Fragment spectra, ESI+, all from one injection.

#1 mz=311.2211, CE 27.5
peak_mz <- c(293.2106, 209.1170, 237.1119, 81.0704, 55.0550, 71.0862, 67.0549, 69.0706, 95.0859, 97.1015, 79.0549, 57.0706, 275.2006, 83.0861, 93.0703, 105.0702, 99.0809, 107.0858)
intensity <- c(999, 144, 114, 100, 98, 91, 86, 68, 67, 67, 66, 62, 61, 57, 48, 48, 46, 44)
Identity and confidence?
Ion formula C18H31O4+; adduct and structure open.

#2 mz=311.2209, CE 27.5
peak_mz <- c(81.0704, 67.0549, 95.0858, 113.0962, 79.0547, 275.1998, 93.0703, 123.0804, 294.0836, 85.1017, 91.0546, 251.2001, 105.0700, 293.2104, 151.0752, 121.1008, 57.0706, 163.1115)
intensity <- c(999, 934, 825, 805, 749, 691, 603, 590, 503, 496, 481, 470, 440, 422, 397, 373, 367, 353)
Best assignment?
Ion formula C18H31O4+; adduct and structure open.

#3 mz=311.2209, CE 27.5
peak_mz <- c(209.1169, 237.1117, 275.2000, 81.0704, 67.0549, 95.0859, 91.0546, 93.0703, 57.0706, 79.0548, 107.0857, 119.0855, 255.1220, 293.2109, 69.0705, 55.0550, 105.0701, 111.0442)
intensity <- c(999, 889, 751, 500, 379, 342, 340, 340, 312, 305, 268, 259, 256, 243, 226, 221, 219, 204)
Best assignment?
Ion formula C18H31O4+; adduct and structure open.

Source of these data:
Source given for the study: Coriandrum sativum
MS platform: Q Exactive
Project: Reference metabolome of Coriandrum sativum, several tissues, redundant spectra removed
